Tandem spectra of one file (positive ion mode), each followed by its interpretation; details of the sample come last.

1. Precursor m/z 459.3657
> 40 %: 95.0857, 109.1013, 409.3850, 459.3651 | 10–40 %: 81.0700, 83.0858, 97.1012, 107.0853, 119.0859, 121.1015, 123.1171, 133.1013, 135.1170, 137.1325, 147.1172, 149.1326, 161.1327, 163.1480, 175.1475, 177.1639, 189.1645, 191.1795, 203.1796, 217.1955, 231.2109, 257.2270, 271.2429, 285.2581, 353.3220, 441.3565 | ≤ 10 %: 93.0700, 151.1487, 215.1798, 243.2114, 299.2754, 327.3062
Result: Level 4: C30H51OS+. Eluted at 631 s.
Assigned peaks: 459.3651 = C30H51OS+ precursor; 441.3565 = C30H49S+ loss of H2O; 409.3850 = C30H49+ loss of H2OS; 353.3220 = C26H41+; 327.3062 = C24H39+; 285.2581 = C21H33+; 271.2429 = C20H31+; 257.2270 = C19H29+; 243.2114 = C18H27+; 231.2109 = C17H27+; 217.1955 = C16H25+; 215.1798 = C16H23+; 203.1796 = C15H23+; 191.1795 = C14H23+; 189.1645 = C14H21+; 177.1639 = C13H21+; 175.1475 = C13H19+; 163.1480 = C12H19+; 161.1327 = C12H17+; 151.1487 = C11H19+; 149.1326 = C11H17+; 147.1172 = C11H15+; 137.1325 = C10H17+; 135.1170 = C10H15+; 133.1013 = C10H13+; 123.1171 = C9H15+; 121.1015 = C9H13+; 119.0859 = C9H11+; 109.1013 = C8H13+; 107.0853 = C8H11+; 97.1012 = C7H13+; 95.0857 = C7H11+; 93.0700 = C7H9+; 83.0858 = C6H11+; 81.0700 = C6H9+

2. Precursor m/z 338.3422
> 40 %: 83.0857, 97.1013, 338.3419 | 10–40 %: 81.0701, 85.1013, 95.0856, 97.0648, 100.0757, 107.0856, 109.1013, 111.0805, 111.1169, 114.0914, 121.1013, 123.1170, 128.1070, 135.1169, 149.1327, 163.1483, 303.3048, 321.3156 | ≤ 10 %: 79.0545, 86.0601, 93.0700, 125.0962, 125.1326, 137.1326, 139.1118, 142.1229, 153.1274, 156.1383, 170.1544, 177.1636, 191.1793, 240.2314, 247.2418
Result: Ion formula C22H44NO+; adduct and structure open. Class: Fatty Acyls. Possibly formed in the source. Eluted at 548 s.
Assigned peaks: 338.3419 = C22H44NO+ precursor; 321.3156 = C22H41O+ loss of NH3; 303.3048 = C22H39+ loss of H2O + NH3; 240.2314 = C15H30NO+ loss of C7H14; 177.1636 = C13H21+; 170.1544 = C10H20NO+; 163.1483 = C12H19+; 156.1383 = C9H18NO+; 153.1274 = C10H17O+; 149.1327 = C11H17+; 142.1229 = C8H16NO+; 139.1118 = C9H15O+; 137.1326 = C10H17+; 135.1169 = C10H15+; 128.1070 = C7H14NO+; 125.1326 = C9H17+; 125.0962 = C8H13O+; 123.1170 = C9H15+; 121.1013 = C9H13+; 114.0914 = C6H12NO+; 111.1169 = C8H15+; 111.0805 = C7H11O+; 109.1013 = C8H13+; 107.0856 = C8H11+; 100.0757 = C5H10NO+; 97.1013 = C7H13+; 97.0648 = C6H9O+; 95.0856 = C7H11+; 93.0700 = C7H9+; 86.0601 = C4H8NO+; 85.1013 = C6H13+; 83.0857 = C6H11+; 81.0701 = C6H9+; 79.0545 = C6H7+

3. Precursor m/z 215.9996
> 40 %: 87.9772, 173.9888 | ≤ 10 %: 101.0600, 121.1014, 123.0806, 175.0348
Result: Unassigned. Eluted at 599 s.

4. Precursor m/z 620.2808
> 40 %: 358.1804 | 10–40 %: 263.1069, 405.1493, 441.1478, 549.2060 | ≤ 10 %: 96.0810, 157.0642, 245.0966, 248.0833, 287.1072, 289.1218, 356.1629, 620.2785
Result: Unknown. Eluted at 568 s.

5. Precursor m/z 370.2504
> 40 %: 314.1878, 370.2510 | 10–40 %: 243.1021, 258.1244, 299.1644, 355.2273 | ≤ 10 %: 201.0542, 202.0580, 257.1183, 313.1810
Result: Unknown. Eluted at 655 s.

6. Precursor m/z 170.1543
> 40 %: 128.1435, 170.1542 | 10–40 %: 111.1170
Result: Ion C10H20NO+, likely [M+H]+ of C10H19NO; structure open. Eluted at 667 s.
Assigned peaks: 170.1542 = C10H20NO+ precursor; 128.1435 = C8H18N+ loss of C2H2O; 111.1170 = C8H15+ loss of C2H5NO
Structure candidates for C10H19NO [M+H]+, most likely first: 0.30 N-oct-7-enylacetamide, C=CCCCCCCNC(C)=O; 0.70 other

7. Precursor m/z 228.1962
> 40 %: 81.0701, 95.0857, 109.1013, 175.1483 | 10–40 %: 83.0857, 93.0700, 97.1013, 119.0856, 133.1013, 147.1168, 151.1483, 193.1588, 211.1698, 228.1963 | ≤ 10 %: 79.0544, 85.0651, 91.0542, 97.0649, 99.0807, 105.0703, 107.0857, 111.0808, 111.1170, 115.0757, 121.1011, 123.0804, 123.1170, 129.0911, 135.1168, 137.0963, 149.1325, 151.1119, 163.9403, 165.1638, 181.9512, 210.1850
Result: Ion formula C13H26NO2+; adduct and structure open. Class: Fatty Acyls. Eluted at 256 s.
Assigned peaks: 228.1963 = C13H26NO2+ precursor; 211.1698 = C13H23O2+ loss of NH3; 193.1588 = C13H21O+ loss of H2O + NH3; 175.1483 = C13H19+ loss of 2 H2O + NH3; 151.1483 = C11H19+ loss of C2H7NO2; 151.1119 = C10H15O+ loss of C3H11NO; 149.1325 = C11H17+ loss of C2H9NO2; 147.1168 = C11H15+ loss of C2H11NO2; 135.1168 = C10H15+ loss of C3H11NO2; 133.1013 = C10H13+ loss of C3H13NO2; 123.1170 = C9H15+; 123.0804 = C8H11O+; 121.1011 = C9H13+; 119.0856 = C9H11+; 111.1170 = C8H15+; 111.0808 = C7H11O+; 109.1013 = C8H13+; 107.0857 = C8H11+; 105.0703 = C8H9+; 97.1013 = C7H13+; 97.0649 = C6H9O+; 95.0857 = C7H11+; 93.0700 = C7H9+; 91.0542 = C7H7+; 85.0651 = C5H9O+; 83.0857 = C6H11+; 81.0701 = C6H9+; 79.0544 = C6H7+

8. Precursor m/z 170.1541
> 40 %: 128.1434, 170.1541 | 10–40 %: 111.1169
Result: Ion C10H20NO+, likely [M+H]+ of C10H19NO; structure open. Eluted at 587 s.
Assigned peaks: 170.1541 = C10H20NO+ precursor; 128.1434 = C8H18N+ loss of C2H2O; 111.1169 = C8H15+ loss of C2H5NO
Structure candidates for C10H19NO [M+H]+, most likely first: 0.30 N-oct-7-enylacetamide, C=CCCCCCCNC(C)=O; 0.70 other

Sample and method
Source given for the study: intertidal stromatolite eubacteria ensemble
MS platform: Q Exactive
Preparation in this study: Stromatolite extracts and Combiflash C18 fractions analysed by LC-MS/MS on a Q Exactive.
Sample metadata: setting: intertidal pool
Data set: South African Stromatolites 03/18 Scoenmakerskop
